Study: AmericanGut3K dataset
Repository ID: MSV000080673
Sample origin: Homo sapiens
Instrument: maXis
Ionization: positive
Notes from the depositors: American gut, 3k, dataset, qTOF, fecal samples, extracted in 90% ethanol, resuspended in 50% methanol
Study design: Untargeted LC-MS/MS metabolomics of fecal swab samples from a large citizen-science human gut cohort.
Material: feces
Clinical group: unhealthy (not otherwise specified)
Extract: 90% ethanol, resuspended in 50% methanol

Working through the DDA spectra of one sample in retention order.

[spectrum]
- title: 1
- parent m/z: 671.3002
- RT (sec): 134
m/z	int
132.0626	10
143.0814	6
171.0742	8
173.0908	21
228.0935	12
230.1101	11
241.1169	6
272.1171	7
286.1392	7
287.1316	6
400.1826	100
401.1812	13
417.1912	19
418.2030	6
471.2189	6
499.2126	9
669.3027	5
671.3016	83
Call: Not annotated.

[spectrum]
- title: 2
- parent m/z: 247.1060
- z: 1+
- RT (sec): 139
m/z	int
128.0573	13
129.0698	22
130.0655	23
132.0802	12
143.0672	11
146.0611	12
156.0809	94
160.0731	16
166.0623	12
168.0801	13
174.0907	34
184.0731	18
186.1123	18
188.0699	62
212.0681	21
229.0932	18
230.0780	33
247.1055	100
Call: Best ion formula, uncertain: C13H15N2O3+.
Peak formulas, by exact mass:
m/z 129.0698 C10H9+ (C3H6N2O3 lost)
m/z 130.0655 C9H8N+ (C4H7NO3 lost)
m/z 132.0802 C9H10N+ (C4H5NO3 lost)
m/z 156.0809 C11H10N+ (C2H5NO3 lost)
m/z 168.0801 C12H10N+ (CH5NO3 lost)
m/z 174.0907 C11H12NO+ (C2H3NO2 lost)
m/z 184.0731 C12H10NO+ (CH5NO2 lost)
m/z 188.0699 C11H10NO2+ (C2H5NO lost)
m/z 212.0681 C13H10NO2+ (H2O + NH3 lost)
m/z 230.0780 C13H12NO3+ (NH3 lost)
m/z 247.1055 precursor

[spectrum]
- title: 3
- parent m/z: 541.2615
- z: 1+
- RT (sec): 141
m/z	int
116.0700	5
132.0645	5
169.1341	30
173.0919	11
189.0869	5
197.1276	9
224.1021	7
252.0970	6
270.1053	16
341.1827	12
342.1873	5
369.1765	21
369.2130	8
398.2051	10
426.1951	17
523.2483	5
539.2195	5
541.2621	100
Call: C23H37N6O9+; most likely C23H36N6O9 as [M+H]+. No structure assigned. Likely class: Polypeptides.
Peak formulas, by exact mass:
m/z 116.0700 C5H10NO2+
m/z 132.0645 C5H10NO3+
m/z 169.1341 C9H17N2O+
m/z 173.0919 C7H13N2O3+
m/z 197.1276 C10H17N2O2+
m/z 224.1021 C10H14N3O3+
m/z 252.0970 C11H14N3O4+
m/z 398.2051 C22H28N3O4+ (CH9N3O5 lost)
m/z 426.1951 C18H28N5O7+ (C5H9NO2 lost)
m/z 523.2483 C23H35N6O8+ (H2O lost)
m/z 541.2621 precursor

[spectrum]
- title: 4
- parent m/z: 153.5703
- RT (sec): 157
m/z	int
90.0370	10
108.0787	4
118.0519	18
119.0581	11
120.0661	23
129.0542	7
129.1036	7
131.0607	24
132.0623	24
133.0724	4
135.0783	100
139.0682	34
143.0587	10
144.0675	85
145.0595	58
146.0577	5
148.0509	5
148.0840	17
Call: Unassigned.

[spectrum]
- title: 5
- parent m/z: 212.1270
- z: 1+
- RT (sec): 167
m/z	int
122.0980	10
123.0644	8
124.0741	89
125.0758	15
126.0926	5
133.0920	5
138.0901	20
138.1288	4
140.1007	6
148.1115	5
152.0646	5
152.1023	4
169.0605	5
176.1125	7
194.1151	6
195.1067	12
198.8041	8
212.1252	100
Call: The ion is C11H18NO3+.
Peak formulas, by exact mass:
m/z 124.0741 C7H10NO+ (C4H8O2 lost)
m/z 138.0901 C8H12NO+ (C3H6O2 lost)
m/z 148.1115 C10H14N+ (CH2O2 + H2O lost)
m/z 194.1151 C11H16NO2+ (H2O lost)
m/z 212.1252 precursor

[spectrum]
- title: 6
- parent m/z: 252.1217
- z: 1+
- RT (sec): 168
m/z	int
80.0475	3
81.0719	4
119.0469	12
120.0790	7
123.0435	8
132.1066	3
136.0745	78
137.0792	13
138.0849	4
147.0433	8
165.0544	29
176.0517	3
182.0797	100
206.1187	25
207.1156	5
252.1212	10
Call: C13H17NO4, [M+H]+: Tyr-C4:0 or an isomer (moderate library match). CCCC(=O)NC(Cc1ccc(O)cc1)C(=O)O.
Peak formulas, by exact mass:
m/z 123.0435 C7H7O2+ (C6H11NO2 lost)
m/z 136.0745 C8H10NO+ (C5H8O3 lost)
m/z 147.0433 C9H7O2+ (C4H11NO2 lost)
m/z 165.0544 C9H9O3+ (C4H9NO lost)
m/z 182.0797 C9H12NO3+ (C4H6O lost)
m/z 252.1212 precursor

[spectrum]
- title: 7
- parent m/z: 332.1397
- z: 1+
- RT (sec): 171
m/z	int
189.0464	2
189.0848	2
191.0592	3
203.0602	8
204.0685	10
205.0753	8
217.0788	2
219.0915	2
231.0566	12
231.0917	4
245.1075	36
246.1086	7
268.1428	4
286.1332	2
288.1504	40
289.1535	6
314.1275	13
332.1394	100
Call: The ion is C17H19FN3O3+. Likely class: Quinolines and derivatives.
Peak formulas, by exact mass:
m/z 189.0464 C10H6FN2O+ (C7H13NO2 lost)
m/z 191.0592 C10H8FN2O+ (C7H11NO2 lost)
m/z 231.0566 C12H8FN2O2+ (C5H11NO lost)
m/z 286.1332 C16H17FN3O+ (CH2O2 lost)
m/z 288.1504 C16H19FN3O+ (CO2 lost)
m/z 314.1275 C17H17FN3O2+ (H2O lost)
m/z 332.1394 precursor

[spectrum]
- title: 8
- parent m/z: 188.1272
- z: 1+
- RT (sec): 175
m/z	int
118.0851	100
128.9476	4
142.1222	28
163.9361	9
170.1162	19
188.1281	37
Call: C9H18NO3+; most likely C9H17NO3 as [M+H]+. No structure assigned. Likely class: Carboxylic acids and derivatives.
Peak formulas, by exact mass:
m/z 118.0851 C5H12NO2+ (C4H6O lost)
m/z 142.1222 C8H16NO+ (CH2O2 lost)
m/z 170.1162 C9H16NO2+ (H2O lost)
m/z 188.1281 precursor

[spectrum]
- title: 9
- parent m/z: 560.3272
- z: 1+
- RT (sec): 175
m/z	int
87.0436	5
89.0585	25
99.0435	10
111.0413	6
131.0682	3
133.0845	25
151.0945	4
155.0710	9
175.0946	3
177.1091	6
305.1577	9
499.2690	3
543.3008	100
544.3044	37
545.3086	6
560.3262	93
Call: C24H50NO13+; most likely C24H46O13 as [M+NH4]+. No structure assigned.
Peak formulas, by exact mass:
m/z 87.0436 C4H7O2+
m/z 89.0585 C4H9O2+
m/z 99.0435 C5H7O2+
m/z 133.0845 C6H13O3+
m/z 305.1577 C14H25O7+
m/z 543.3008 C24H47O13+ (NH3 lost)
m/z 560.3262 precursor

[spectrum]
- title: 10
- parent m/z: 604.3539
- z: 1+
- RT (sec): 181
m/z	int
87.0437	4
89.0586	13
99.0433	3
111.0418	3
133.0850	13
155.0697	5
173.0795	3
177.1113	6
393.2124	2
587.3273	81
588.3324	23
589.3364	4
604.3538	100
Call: C26H54NO14+; most likely C26H50O14 as [M+NH4]+. No structure assigned.
Peak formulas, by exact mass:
m/z 87.0437 C4H7O2+
m/z 89.0586 C4H9O2+
m/z 99.0433 C5H7O2+
m/z 133.0850 C6H13O3+
m/z 155.0697 C8H11O3+
m/z 177.1113 C8H17O4+
m/z 587.3273 C26H51O14+ (NH3 lost)
m/z 604.3538 precursor

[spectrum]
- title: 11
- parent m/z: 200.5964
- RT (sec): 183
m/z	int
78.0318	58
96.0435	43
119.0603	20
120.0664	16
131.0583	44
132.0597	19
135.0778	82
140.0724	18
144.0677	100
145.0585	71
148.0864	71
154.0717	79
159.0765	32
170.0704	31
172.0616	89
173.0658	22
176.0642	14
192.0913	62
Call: Not annotated.

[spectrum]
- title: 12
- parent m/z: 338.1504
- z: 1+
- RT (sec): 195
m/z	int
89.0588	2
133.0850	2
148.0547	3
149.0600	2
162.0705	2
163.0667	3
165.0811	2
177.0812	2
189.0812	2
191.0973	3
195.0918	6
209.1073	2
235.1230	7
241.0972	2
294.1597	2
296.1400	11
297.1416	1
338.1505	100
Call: The ion is C16H21FN3O4+. Likely class: Oxazinanes.
Peak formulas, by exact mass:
m/z 148.0547 C9H7FN+ (C7H14N2O4 lost)
m/z 162.0705 C10H9FN+ (C6H12N2O4 lost)
m/z 163.0667 C9H8FN2+ (C7H13NO4 lost)
m/z 165.0811 C9H10FN2+ (C7H11NO4 lost)
m/z 177.0812 C10H10FN2+ (C6H11NO4 lost)
m/z 189.0812 C11H10FN2+ (C5H11NO4 lost)
m/z 191.0973 C11H12FN2+ (C5H9NO4 lost)
m/z 209.1073 C11H14FN2O+ (C5H7NO3 lost)
m/z 235.1230 C13H16FN2O+ (C3H5NO3 lost)
m/z 294.1597 C15H21FN3O2+ (CO2 lost)
m/z 296.1400 C14H19FN3O3+ (C2H2O lost)
m/z 338.1505 precursor

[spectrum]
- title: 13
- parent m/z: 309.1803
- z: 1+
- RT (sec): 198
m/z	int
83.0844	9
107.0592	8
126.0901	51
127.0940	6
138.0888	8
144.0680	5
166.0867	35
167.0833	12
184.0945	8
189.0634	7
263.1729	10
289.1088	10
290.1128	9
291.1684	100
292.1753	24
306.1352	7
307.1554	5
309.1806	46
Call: Best ion formula, uncertain: C16H25N2O4+.
Peak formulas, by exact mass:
m/z 83.0844 C6H11+
m/z 107.0592 C6H7N2+
m/z 126.0901 C7H12NO+ (C9H13NO3 lost)
m/z 166.0867 C9H12NO2+ (C7H13NO2 lost)
m/z 167.0833 C13H11+ (C3H14N2O4 lost)
m/z 184.0945 C9H14NO3+ (C7H11NO lost)
m/z 263.1729 C15H23N2O2+ (CH2O2 lost)
m/z 291.1684 C16H23N2O3+ (H2O lost)
m/z 309.1806 precursor

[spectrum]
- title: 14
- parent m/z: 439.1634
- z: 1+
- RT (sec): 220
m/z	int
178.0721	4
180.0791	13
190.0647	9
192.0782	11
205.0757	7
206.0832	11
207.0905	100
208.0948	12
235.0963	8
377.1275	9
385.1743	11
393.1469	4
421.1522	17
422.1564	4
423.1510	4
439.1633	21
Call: The ion is C22H24ClN6O2+.
Peak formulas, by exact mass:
m/z 190.0647 C14H8N+
m/z 377.1275 C20H18ClN6+ (C2H6O2 lost)
m/z 385.1743 C22H21N6O+ (H3ClO lost)
m/z 421.1522 C22H22ClN6O+ (H2O lost)
m/z 439.1633 precursor

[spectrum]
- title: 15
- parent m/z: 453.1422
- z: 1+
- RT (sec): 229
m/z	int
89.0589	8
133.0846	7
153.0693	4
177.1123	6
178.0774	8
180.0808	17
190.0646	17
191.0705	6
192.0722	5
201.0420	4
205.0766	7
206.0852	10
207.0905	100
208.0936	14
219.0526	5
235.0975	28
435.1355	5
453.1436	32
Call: C22H22ClN6O3+; most likely C22H21ClN6O3 as [M+H]+. No structure assigned.
Ranked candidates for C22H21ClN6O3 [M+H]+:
CC(O)CCc1nc(Cl)c(C(=O)O)n1Cc1ccc(-c2ccccc2-c2nn[nH]n2)cc1 (in silico): 0.09
CCCC(O)c1nc(Cl)c(C(=O)O)n1Cc1ccc(-c2ccccc2-c2nn[nH]n2)cc1 (in silico): 0.03
other: 0.88
Peak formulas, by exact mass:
m/z 153.0693 C12H9+
m/z 180.0808 C13H10N+
m/z 190.0646 C14H8N+
m/z 453.1436 precursor

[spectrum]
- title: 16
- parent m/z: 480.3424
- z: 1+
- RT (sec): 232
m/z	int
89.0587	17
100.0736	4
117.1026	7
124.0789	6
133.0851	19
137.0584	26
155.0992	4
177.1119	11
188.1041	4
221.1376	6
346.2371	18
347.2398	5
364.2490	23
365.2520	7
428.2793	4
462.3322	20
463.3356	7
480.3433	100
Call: C26H46N3O5+; most likely C26H45N3O5 as [M+H]+. No structure assigned. Likely class: Phenols.
Ranked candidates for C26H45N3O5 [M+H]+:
COc1ccc(CC(CC(N)C(O)CC(C(=O)NCC(C)(C)C(N)=O)C(C)C)C(C)C)cc1O: 0.27
other: 0.73
Peak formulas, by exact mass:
m/z 117.1026 C5H13N2O+
m/z 137.0584 C8H9O2+
m/z 346.2371 C21H32NO3+ (C5H14N2O2 lost)
m/z 462.3322 C26H44N3O4+ (H2O lost)
m/z 480.3433 precursor

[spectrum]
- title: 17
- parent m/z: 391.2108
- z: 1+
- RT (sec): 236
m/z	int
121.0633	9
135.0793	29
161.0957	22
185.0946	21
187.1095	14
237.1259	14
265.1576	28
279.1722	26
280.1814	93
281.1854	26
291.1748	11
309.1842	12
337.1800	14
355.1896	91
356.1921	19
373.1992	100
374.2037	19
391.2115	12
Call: C22H31O6+; most likely C22H30O6 as [M+H]+. No structure assigned. Likely class: Steroids and steroid derivatives.
Ranked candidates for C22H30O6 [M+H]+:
CC1CC2C(C(O)CC3(C)C2CCC3(O)C(=O)C(O)O)C2(C)C=CC(=O)C=C12: 0.20
CC1(O)CC2C(C(O)CC3(C)C2CCC3(O)C(=O)CO)C2(C)C=CC(=O)C=C12: 0.09
CC1CC2C(C(O)CC3(C)C2CC(O)C3(O)C(=O)CO)C2(C)C=CC(=O)C=C12: 0.06
other: 0.65
Peak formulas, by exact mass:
m/z 121.0633 C8H9O+
m/z 135.0793 C9H11O+
m/z 161.0957 C11H13O+
m/z 185.0946 C13H13O+
m/z 187.1095 C13H15O+
m/z 265.1576 C19H21O+ (C3H10O5 lost)
m/z 279.1722 C20H23O+ (C2H8O5 lost)
m/z 291.1748 C21H23O+ (CH8O5 lost)
m/z 309.1842 C21H25O2+ (CH6O4 lost)
m/z 337.1800 C22H25O3+ (3 H2O lost)
m/z 355.1896 C22H27O4+ (2 H2O lost)
m/z 373.1992 C22H29O5+ (H2O lost)
m/z 391.2115 precursor

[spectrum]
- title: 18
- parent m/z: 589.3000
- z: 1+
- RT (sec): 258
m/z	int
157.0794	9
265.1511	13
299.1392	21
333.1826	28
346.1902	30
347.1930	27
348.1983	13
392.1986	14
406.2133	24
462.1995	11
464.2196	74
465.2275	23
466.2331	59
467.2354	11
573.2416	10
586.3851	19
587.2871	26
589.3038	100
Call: C33H41N4O6+; most likely C33H40N4O6 as [M+H]+. No structure assigned. Likely class: Tetrapyrroles and derivatives.
Ranked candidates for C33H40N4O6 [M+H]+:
CC=C1C(=Cc2[nH]c(C=C3N=C(CC4NC(=O)C(CC)=C4C)C(C)=C3CCC(=O)O)c(CCC(=O)O)c2C)NC(=O)C1C (in silico): 0.11
other: 0.89
Peak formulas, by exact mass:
m/z 333.1826 C23H25O2+
m/z 346.1902 C22H24N3O+
m/z 392.1986 C28H26NO+ (C5H15N3O5 lost)
m/z 462.1995 C26H28N3O5+ (C7H13NO lost)
m/z 589.3038 precursor

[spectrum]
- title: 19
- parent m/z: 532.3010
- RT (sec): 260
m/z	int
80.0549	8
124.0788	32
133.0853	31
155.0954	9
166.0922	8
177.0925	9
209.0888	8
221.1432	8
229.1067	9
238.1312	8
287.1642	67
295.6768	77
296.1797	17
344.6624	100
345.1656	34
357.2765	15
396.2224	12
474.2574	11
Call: No annotation.

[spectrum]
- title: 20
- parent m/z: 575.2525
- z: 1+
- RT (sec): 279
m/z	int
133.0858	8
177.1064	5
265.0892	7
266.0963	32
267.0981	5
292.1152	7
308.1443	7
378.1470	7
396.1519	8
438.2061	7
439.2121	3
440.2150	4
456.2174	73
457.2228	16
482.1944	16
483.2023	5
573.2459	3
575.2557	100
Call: C33H36FN2O6+; most likely C33H35FN2O6 as [M+H]+. No structure assigned. Likely class: Pyrroles.
Peak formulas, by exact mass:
m/z 177.1064 C12H14F+
m/z 575.2557 precursor
